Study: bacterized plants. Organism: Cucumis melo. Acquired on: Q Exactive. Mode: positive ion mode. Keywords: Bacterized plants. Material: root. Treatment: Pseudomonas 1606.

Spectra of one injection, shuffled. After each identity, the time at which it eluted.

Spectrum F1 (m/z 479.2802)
479.2789 = 100 "C30H39O5+ precursor"
95.0493 = 94 "C6H7O+"
191.1067 = 45 "C12H15O2+"
97.0649 = 23 "C6H9O+"
315.1960 = 22 "C20H27O3+"
165.0917 = 20 "C10H13O2+"
123.0805 = 18 "C8H11O+"
187.1120 = 9 "C13H15O+"
461.2669 = 9 "C30H37O4+ (loss of H2O)"
111.0810 = 8 "C7H11O+"
163.1124 = 8 "C11H15O+"
297.1847 = 8 "C20H25O2+"
159.1169 = 8 "C12H15+"
161.0961 = 8 "C11H13O+"
ID: Composition C30H39O5+; not identified further. Class: Steroids and steroid derivatives. Retention time: 3.7 min.

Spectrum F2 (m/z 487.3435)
487.3421 = 100 "C30H47O5+ precursor"
133.1015 = 14 "C10H13+"
175.1489 = 13 "C13H19+"
469.3369 = 10
451.3250 = 9
441.3390 = 9 "C29H45O3+ (loss of CH2O2)"
325.1172 = 8
189.1639 = 7 "C14H21+"
107.0858 = 7 "C8H11+"
269.0930 = 7
95.0859 = 6 "C7H11+"
135.1172 = 5 "C10H15+"
251.1637 = 5 "C15H23O3+"
119.0857 = 5 "C9H11+"
ID: Composition C30H47O5+; not identified further. Retention time: 4.9 min.
Candidates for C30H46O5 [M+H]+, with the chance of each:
  10% 24-Hydroxyglycyrrhetic acid, CC1(C(=O)O)CCC2(C)CCC3(C)C(=CC(=O)C4C5(C)CCC(O)C(C)(CO)C5CCC43C)C2C1
  10% CC1(C(=O)O)CCC2(C)CCC3(C)C(=CC(=O)C4C5(C)CCC(O)(O)C(C)(C)C5CCC43C)C2C1
  7% CC1(C(=O)O)CCC2(C)CC(O)C3(C)C(=CC(=O)C4C5(C)CCC(O)C(C)(C)C5CCC43C)C2C1
  5% Glabric acid, CC12CCC3(C)C(=CC(=O)C4C5(C)CCC(O)C(C)(C)C5CCC43C)C1CC(C)(C(=O)O)C(O)C2
  4% 18alpha-Hydroxyglycyrrhetic acid, CC1(C(=O)O)CCC2(C)CCC3(C)C(=CC(=O)C4C5(C)CCC(O)C(C)(C)C5CCC43C)C2(O)C1
  64% not listed

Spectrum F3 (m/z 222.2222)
149.1326 = 100 "C11H17+ (loss of C4H11N)"
205.1953 = 52 "C15H25+ (loss of NH3)"
109.1013 = 43 "C8H13+"
95.0856 = 40 "C7H11+"
135.1169 = 26 "C10H15+ (loss of C5H13N)"
123.1169 = 23 "C9H15+ (loss of C6H13N)"
81.0701 = 15 "C6H9+"
107.0856 = 8 "C8H11+"
121.1014 = 6 "C9H13+"
93.0700 = 6 "C7H9+"
222.2222 = 5 "C15H28N+ precursor"
ID: Composition C15H28N+; not identified further. Retention time: 3.6 min.

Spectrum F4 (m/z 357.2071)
357.2070 = 100 "C22H29O4+ precursor"
297.1851 = 53 "C20H25O2+ (loss of C2H4O2)"
315.1952 = 49 "C20H27O3+ (loss of C2H2O)"
339.1967 = 21 "C22H27O3+ (loss of H2O)"
193.1221 = 17 "C12H17O2+"
279.1733 = 12 "C20H23O+ (loss of C2H6O3)"
311.2012 = 11 "C21H27O2+ (loss of CH2O2)"
123.0804 = 8 "C8H11O+"
165.0918 = 6 "C10H13O2+"
239.1439 = 6 "C17H19O+"
109.0650 = 6 "C7H9O+"
321.1825 = 5
187.1115 = 5 "C13H15O+"
175.1122 = 4 "C12H15O+"
ID: Composition C22H29O4+; not identified further. Retention time: 3.2 min.

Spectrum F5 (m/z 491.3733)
153.0911 = 100 "C9H13O2+"
191.1796 = 65 "C14H23+"
95.0854 = 50 "C7H11+"
107.0855 = 49 "C8H11+"
209.1895 = 45 "C14H25O+"
109.1014 = 40 "C8H13+"
121.1012 = 36 "C9H13+"
125.0961 = 35 "C8H13O+"
123.1171 = 35 "C9H15+"
171.1022 = 34 "C9H15O3+"
135.1168 = 33 "C10H15+"
113.0960 = 27 "C7H13O+"
149.1328 = 25 "C11H17+"
99.0804 = 24 "C6H11O+"
ID: Composition C30H51O5+; not identified further. Retention time: 5.7 min.

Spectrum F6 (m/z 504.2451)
85.0286 = 100 "C4H5O2+"
97.0285 = 91 "C5H5O2+"
147.1169 = 73 "C11H15+"
115.0390 = 61 "C5H7O3+"
127.0390 = 49 "C6H7O3+"
133.0495 = 48 "C5H9O4+"
145.0497 = 47 "C6H9O4+"
105.0699 = 27 "C8H9+"
175.1118 = 15 "C12H15O+"
259.0810 = 14 "C11H15O7+"
193.1228 = 13 "C12H17O2+"
180.0867 = 13 "C6H14NO5+"
307.1534 = 12 "C17H23O5+"
241.0717 = 12 "C11H13O6+"
ID: Ion C23H38NO11+, likely [M+NH4]+ of C23H34O11; structure open. Retention time: 3.1 min.

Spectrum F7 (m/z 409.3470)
409.3470 = 100 "C29H45O+ precursor"
81.0701 = 21 "C6H9+"
83.0857 = 15 "C6H11+"
107.0490 = 3 "C7H7O+"
109.1013 = 2 "C8H13+"
157.1018 = 2 "C12H13+"
79.0544 = 1 "C6H7+"
97.1011 = 1 "C7H13+"
147.1167 = 1 "C11H15+"
373.2033 = 1
ID: Composition C29H45O+; not identified further. Class: Steroids and steroid derivatives. Retention time: 7.0 min.

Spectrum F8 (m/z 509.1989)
509.1987 = 100 "C23H34NaO11+ precursor"
317.0842 = 70 "C11H18NaO9+"
463.1858 = 17
349.1529 = 12
331.1450 = 4
ID: Ion C23H34NaO11+, likely [M+Na]+ of C23H34O11; structure open. Another ion of the same compound would help confirm this. Retention time: 3.1 min.

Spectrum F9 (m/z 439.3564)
439.3583 = 100 "C30H47O2+ precursor"
83.0493 = 60 "C5H7O+"
177.1637 = 21 "C13H21+"
95.0857 = 18 "C7H11+"
109.1012 = 15 "C8H13+"
107.0855 = 8 "C8H11+"
121.1010 = 6 "C9H13+"
421.3471 = 6 "C30H45O+ (loss of H2O)"
93.0703 = 6 "C7H9+"
175.1487 = 5 "C13H19+"
187.1483 = 5 "C14H19+"
119.0854 = 5 "C9H11+"
263.2000 = 4 "C17H27O2+"
81.0699 = 4 "C6H9+"
ID: Composition C30H47O2+; not identified further. Class: Prenol lipids. Retention time: 6.0 min.
Candidates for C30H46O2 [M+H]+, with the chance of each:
  8% Olean-12-ene-3,11-dione, CC1(C)CCC2(C)CCC3(C)C(=CC(=O)C4C5(C)CCC(=O)C(C)(C)C5CCC43C)C2C1
  6% CC1(CO)CCC2(C)CCC3(C)C(=CC(=O)C4C5(C)CC=CC(C)(C)C5CCC43C)C2C1
  4% CC(C)=CC(=O)CC(C)C1CCC2(C)C3CCC4C(C)(C)C(=O)CCC45CC35CCC12C
  82% not listed

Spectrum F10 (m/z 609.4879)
165.0912 = 100 "C10H13O2+"
181.1225 = 15 "C11H17O2+"
111.0441 = 10 "C6H7O2+"
217.1224 = 7 "C14H17O2+"
203.1068 = 6 "C13H15O2+"
84.0809 = 5
ID: Composition C40H65O4+; not identified further. Retention time: 6.9 min.

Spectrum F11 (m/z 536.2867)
357.2064 = 100 "C22H29O4+"
315.1958 = 27 "C20H27O3+"
297.1848 = 20 "C20H25O2+"
339.1960 = 10 "C22H27O3+"
311.2008 = 4 "C21H27O2+"
ID: Ion C28H42NO9+, likely [M+NH4]+ of C28H38O9; structure open. Retention time: 3.2 min.

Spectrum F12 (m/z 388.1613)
85.0286 = 100 "C4H5O2+"
127.0390 = 94 "C6H7O3+"
97.0285 = 52 "C5H5O2+"
105.0183 = 44 "C3H5O4+"
145.0497 = 41 "C6H9O4+"
109.0285 = 35 "C6H5O2+"
159.0291 = 35 "C6H7O5+"
87.0079 = 23 "C3H3O3+"
99.0442 = 18 "C5H7O2+"
231.0499 = 17 "C9H11O7+"
81.0337 = 16 "C5H5O+"
108.0443 = 11
126.0548 = 8
189.0393 = 7 "C7H9O6+"
ID: Ion C17H26NO9+, likely [M+NH4]+ of C17H22O9; structure open. Class: Organooxygen compounds. Retention time: 3.0 min.
Candidates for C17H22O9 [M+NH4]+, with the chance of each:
  15% O=C(O)CC(=O)OCC1OC(OCCc2ccccc2)C(O)C(O)C1O (in silico)
  85% not listed

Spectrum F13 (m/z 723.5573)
165.0912 = 100 "C10H13O2+"
137.0598 = 18 "C8H9O2+"
277.1803 = 13 "C17H25O3+"
705.5469 = 12 "C46H73O5+ (loss of H2O)"
203.1071 = 11 "C13H15O2+"
199.1124 = 7 "C14H15O+"
687.5336 = 7 "C46H71O4+ (loss of 2 H2O)"
ID: Level 4: C46H74O6 | [M+H]+. Retention time: 6.6 min.

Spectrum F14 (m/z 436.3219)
436.3235 = 100 "C29H42NO2+ precursor"
418.3114 = 48 "C29H40NO+ (loss of H2O)"
132.0809 = 38 "C9H10N+"
ID: Composition C29H42NO2+; not identified further. Retention time: 4.7 min.
Candidates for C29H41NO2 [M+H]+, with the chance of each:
  13% CC(=O)C1C(c2ccc(N(C)C)cc2)CC2C3CC=C4CC(O)CCC4(C)C3CCC21C
  87% not listed

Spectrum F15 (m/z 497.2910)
95.0492 = 100 "C6H7O+"
97.0649 = 64 "C6H9O+"
161.0962 = 57 "C11H13O+"
111.0806 = 53 "C7H11O+"
497.2913 = 40 "C30H41O6+ precursor"
479.2784 = 38 "C30H39O5+ (loss of H2O)"
191.1067 = 32 "C12H15O2+"
123.0805 = 31 "C8H11O+"
175.1119 = 28 "C12H15O+"
165.0913 = 27 "C10H13O2+"
159.1170 = 27 "C12H15+"
177.1277 = 23 "C12H17O+"
461.2698 = 23 "C30H37O4+ (loss of 2 H2O)"
173.0964 = 21 "C12H13O+"
ID: Composition C30H41O6+; not identified further. Class: Steroids and steroid derivatives. Retention time: 3.6 min.

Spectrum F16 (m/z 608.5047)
191.1796 = 100 "C14H23+"
573.4664 = 70 "C40H61O2+ (loss of H2O + NH3)"
163.1485 = 31 "C12H19+"
245.2264 = 30 "C18H29+"
173.1327 = 29 "C13H17+"
95.0856 = 29 "C7H11+"
135.1168 = 24 "C10H15+"
133.1014 = 23 "C10H13+"
149.1326 = 23 "C11H17+"
121.1013 = 20 "C9H13+"
147.1170 = 19 "C11H15+"
109.1014 = 18 "C8H13+"
175.1486 = 16 "C13H19+"
137.1326 = 7 "C10H17+"
ID: Ion C40H66NO3+, likely [M+NH4]+ of C40H62O3; structure open. Class: Prenol lipids. Retention time: 6.8 min.
Candidates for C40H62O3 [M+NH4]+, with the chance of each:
  5% C=C1CCC2C(C)(C)CCCC2(C)C1CC=C(C=O)CC1OC(CC2C(=C)CCC3C(C)(C)CCCC23C)C2COCC12 (in silico)
  5% C=C1CCC2C(C)(C)CCCC2(C)C1CCC1=CCC(C(=O)CCC2C(=C)CCC3C(C)(C(=O)OC)CCCC23C)CC1
  90% not listed
